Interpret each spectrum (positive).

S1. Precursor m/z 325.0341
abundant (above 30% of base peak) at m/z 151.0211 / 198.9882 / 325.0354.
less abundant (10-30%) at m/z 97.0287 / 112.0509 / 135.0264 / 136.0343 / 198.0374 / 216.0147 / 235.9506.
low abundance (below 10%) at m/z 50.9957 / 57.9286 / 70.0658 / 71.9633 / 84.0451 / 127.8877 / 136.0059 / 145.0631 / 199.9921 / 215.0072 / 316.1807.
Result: C10H17N2O4S3+; most likely C10H16N2O4S3 as [M+H]+. No structure assigned. Likely class: Thiophenes. RT = 49 s.
Structure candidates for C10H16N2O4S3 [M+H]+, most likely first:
  Dorzolamide, CCNC1CC(C)S(=O)(=O)c2sc(S(N)(=O)=O)cc21 (0.26)
  none of these (0.74)
Fragment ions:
  70.0658 C4H8N+
  84.0451 C4H6NO+
  97.0287 C5H5O2+
  135.0264 C8H7S+ (loss of C2H10N2O4S2)
  136.0059 C3H6NO3S+ (loss of C7H11NOS2)
  136.0343 C8H8S+•
  151.0211 C8H7OS+ (loss of C2H10N2O3S2)
  198.9882 C8H7O2S2+ (loss of C2H10N2O2S)
  216.0147 C8H10NO2S2+ (loss of C2H7NO2S)
  235.9506 C6H6NO3S3+ (loss of C4H11NO)
  325.0354 C10H17N2O4S3+ precursor

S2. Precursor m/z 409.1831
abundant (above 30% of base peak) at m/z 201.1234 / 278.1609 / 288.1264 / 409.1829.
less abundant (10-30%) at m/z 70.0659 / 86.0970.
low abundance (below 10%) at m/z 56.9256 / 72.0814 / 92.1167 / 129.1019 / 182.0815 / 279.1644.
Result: Unknown. RT = 138 s

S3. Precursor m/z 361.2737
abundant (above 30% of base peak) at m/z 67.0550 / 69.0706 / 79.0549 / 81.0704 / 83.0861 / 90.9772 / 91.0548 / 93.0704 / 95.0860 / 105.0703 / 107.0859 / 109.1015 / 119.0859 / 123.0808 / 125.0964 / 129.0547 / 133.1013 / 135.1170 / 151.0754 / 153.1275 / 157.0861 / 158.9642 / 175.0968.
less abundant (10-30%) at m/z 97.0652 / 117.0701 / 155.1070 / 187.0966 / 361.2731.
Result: Ion formula C23H37O3+; adduct and structure open. RT = 300 s.
Fragment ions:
  67.0550 C5H7+
  69.0706 C5H9+
  79.0549 C6H7+
  81.0704 C6H9+
  83.0861 C6H11+
  91.0548 C7H7+
  93.0704 C7H9+
  95.0860 C7H11+
  97.0652 C6H9O+
  105.0703 C8H9+
  107.0859 C8H11+
  109.1015 C8H13+
  117.0701 C9H9+
  119.0859 C9H11+
  123.0808 C8H11O+
  125.0964 C8H13O+
  129.0547 C6H9O3+
  133.1013 C10H13+
  135.1170 C10H15+
  151.0754 C9H11O2+
  153.1275 C10H17O+
  155.1070 C9H15O2+
  157.0861 C8H13O3+
  361.2731 C23H37O3+ precursor

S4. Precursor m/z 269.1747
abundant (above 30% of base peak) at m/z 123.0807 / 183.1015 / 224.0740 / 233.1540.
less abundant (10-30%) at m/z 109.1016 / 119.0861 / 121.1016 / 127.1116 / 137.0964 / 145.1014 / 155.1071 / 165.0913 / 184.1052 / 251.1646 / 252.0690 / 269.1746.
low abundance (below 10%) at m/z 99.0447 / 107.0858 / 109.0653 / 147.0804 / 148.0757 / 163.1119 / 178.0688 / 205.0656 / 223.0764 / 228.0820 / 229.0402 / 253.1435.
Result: C15H25O4+; most likely C15H24O4 as [M+H]+. No structure assigned. RT = 201 s.
Fragment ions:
  99.0447 C5H7O2+ (loss of C10H18O2)
  107.0858 C8H11+ (loss of C7H14O4)
  109.0653 C7H9O+ (loss of C8H16O3)
  109.1016 C8H13+ (loss of C7H12O4)
  119.0861 C9H11+ (loss of C6H14O4)
  121.1016 C9H13+ (loss of C6H12O4)
  123.0807 C8H11O+ (loss of C7H14O3)
  127.1116 C8H15O+ (loss of C7H10O3)
  137.0964 C9H13O+ (loss of C6H12O3)
  145.1014 C11H13+ (loss of C4H12O4)
  147.0804 C10H11O+ (loss of C5H14O3)
  155.1071 C9H15O2+ (loss of C6H10O2)
  163.1119 C11H15O+ (loss of C4H10O3)
  165.0913 C10H13O2+ (loss of C5H12O2)
  183.1015 C10H15O3+ (loss of C5H10O)
  233.1540 C15H21O2+ (loss of 2 H2O)
  251.1646 C15H23O3+ (loss of H2O)
  253.1435 C14H21O4+ (loss of CH4)
  269.1746 C15H25O4+ precursor

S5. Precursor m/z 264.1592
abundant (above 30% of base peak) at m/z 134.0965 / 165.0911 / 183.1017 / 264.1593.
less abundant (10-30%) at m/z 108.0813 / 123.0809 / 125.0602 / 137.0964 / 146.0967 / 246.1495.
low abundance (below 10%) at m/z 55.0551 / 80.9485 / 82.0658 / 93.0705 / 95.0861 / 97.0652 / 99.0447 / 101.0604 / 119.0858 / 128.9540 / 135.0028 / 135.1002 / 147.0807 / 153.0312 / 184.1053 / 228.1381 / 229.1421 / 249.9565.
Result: Ion formula C15H22NO3+; adduct and structure open. RT = 250 s.
Fragment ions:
  55.0551 C4H7+
  82.0658 C5H8N+ (loss of C10H14O3)
  93.0705 C7H9+ (loss of C8H13NO3)
  95.0861 C7H11+ (loss of C8H11NO3)
  97.0652 C6H9O+ (loss of C9H13NO2)
  99.0447 C5H7O2+ (loss of C10H15NO)
  101.0604 C5H9O2+ (loss of C10H13NO)
  108.0813 C7H10N+ (loss of C8H12O3)
  119.0858 C9H11+ (loss of C6H11NO3)
  123.0809 C8H11O+ (loss of C7H11NO2)
  125.0602 C7H9O2+ (loss of C8H13NO)
  134.0965 C9H12N+ (loss of C6H10O3)
  137.0964 C9H13O+ (loss of C6H9NO2)
  146.0967 C10H12N+ (loss of C5H10O3)
  147.0807 C10H11O+ (loss of C5H11NO2)
  165.0911 C10H13O2+ (loss of C5H9NO)
  183.1017 C10H15O3+ (loss of C5H7N)
  228.1381 C15H18NO+ (loss of 2 H2O)
  246.1495 C15H20NO2+ (loss of H2O)
  264.1593 C15H22NO3+ precursor

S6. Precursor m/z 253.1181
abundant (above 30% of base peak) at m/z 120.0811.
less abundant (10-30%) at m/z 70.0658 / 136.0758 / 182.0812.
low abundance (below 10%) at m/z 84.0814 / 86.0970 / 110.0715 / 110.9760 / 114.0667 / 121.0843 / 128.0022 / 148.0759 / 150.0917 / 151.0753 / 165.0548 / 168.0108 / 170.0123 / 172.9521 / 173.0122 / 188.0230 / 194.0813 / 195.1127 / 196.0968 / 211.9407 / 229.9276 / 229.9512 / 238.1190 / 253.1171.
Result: C12H17N2O4+; most likely C12H16N2O4 as [M+H]+. No structure assigned. Likely class: Carboxylic acids and derivatives. RT = 28 s.
Fragment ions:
  70.0658 C4H8N+ (loss of C8H9NO4)
  84.0814 C5H10N+ (loss of C7H7NO4)
  86.0970 C5H12N+ (loss of C7H5NO4)
  120.0811 C8H10N+ (loss of C4H7NO4)
  136.0758 C8H10NO+ (loss of C4H7NO3)
  148.0759 C9H10NO+ (loss of C3H7NO3)
  150.0917 C9H12NO+ (loss of C3H5NO3)
  165.0548 C9H9O3+ (loss of C3H8N2O)
  182.0812 C9H12NO3+ (loss of C3H5NO)
  196.0968 C10H14NO3+ (loss of C2H3NO)
  253.1171 C12H17N2O4+ precursor

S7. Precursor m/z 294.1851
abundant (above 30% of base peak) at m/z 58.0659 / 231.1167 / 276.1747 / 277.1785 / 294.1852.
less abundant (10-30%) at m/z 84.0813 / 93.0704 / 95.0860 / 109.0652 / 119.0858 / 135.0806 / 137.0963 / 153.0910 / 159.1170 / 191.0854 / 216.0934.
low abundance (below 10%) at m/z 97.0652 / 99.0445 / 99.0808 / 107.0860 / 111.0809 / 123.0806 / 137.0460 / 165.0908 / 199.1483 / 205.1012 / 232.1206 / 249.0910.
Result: C20H24NO+; most likely C20H23NO as [M+H]+. No structure assigned. RT = 182 s.
Structure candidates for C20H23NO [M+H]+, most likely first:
  CN(C)CCCC1(O)c2ccccc2C=Cc2ccccc21 (0.21)
  E-10-Hydroxyamitriptyline, CN(C)CCC=C1c2ccccc2CC(O)c2ccccc21 (0.18)
  none of these (0.61)
Fragment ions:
  58.0659 C3H8N+
  84.0813 C5H10N+
  93.0704 C7H9+
  95.0860 C7H11+ (loss of C13H13NO)
  97.0652 C6H9O+ (loss of C14H15N)
  99.0808 C6H11O+ (loss of C14H13N)
  107.0860 C8H11+ (loss of C12H13NO)
  109.0652 C7H9O+ (loss of C13H15N)
  111.0809 C7H11O+ (loss of C13H13N)
  119.0858 C9H11+ (loss of C11H13NO)
  123.0806 C8H11O+ (loss of C12H13N)
  135.0806 C9H11O+ (loss of C11H13N)
  137.0963 C9H13O+ (loss of C11H11N)
  159.1170 C12H15+ (loss of C8H9NO)
  191.0854 C15H11+ (loss of C5H13NO)
  199.1483 C15H19+ (loss of C5H5NO)
  205.1012 C16H13+ (loss of C4H11NO)
  216.0934 C17H12+•
  231.1167 C18H15+ (loss of C2H9NO)
  276.1747 C20H22N+ (loss of H2O)
  294.1852 C20H24NO+ precursor

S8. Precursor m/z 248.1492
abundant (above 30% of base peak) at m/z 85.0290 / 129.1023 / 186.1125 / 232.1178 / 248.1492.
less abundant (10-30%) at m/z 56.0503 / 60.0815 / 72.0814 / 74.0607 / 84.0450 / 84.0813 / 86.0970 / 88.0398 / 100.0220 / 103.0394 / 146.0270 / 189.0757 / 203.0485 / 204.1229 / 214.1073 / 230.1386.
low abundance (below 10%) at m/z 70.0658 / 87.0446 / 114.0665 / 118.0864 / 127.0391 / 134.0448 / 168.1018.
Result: Fragments are those of a acylcarnitine. Mass fits CAR 4:0;O, C11H21NO5, as [M+H]+. RT = 20 s.
Fragment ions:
  56.0503 C3H6N+ (loss of C8H16O5)
  60.0815 C3H10N+ (loss of C8H12O5)
  70.0658 C4H8N+ (loss of C7H14O5)
  72.0814 C4H10N+ (loss of C7H12O5)
  74.0607 C3H8NO+ (loss of C8H14O4)
  84.0450 C4H6NO+ (loss of C7H16O4)
  84.0813 C5H10N+ (loss of C6H12O5)
  85.0290 C4H5O2+ (loss of C7H17NO3)
  86.0970 C5H12N+ (loss of C6H10O5)
  87.0446 C4H7O2+ (loss of C7H15NO3)
  88.0398 C3H6NO2+ (loss of C8H16O3)
  103.0394 C4H7O3+ (loss of C7H15NO2)
  118.0864 C5H12NO2+ (loss of C6H10O3)
  127.0391 C6H7O3+ (loss of C5H15NO2)
  134.0448 C4H8NO4+ (loss of C7H14O)
  168.1018 C9H14NO2+ (loss of C2H8O3)
  186.1125 C9H16NO3+ (loss of C2H6O2)
  189.0757 C8H13O5+ (loss of C3H9N)
  204.1229 C9H18NO4+ (loss of C2H4O)
  214.1073 C10H16NO4+ (loss of CH6O)
  230.1386 C11H20NO4+ (loss of H2O)
  232.1178 C10H18NO5+ (loss of CH4)
  248.1492 C11H22NO5+ precursor

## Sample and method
Species: Homo sapiens
MS platform: Q Exactive
Study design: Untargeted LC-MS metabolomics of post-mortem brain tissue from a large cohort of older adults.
Sample: material: brain tissue
Data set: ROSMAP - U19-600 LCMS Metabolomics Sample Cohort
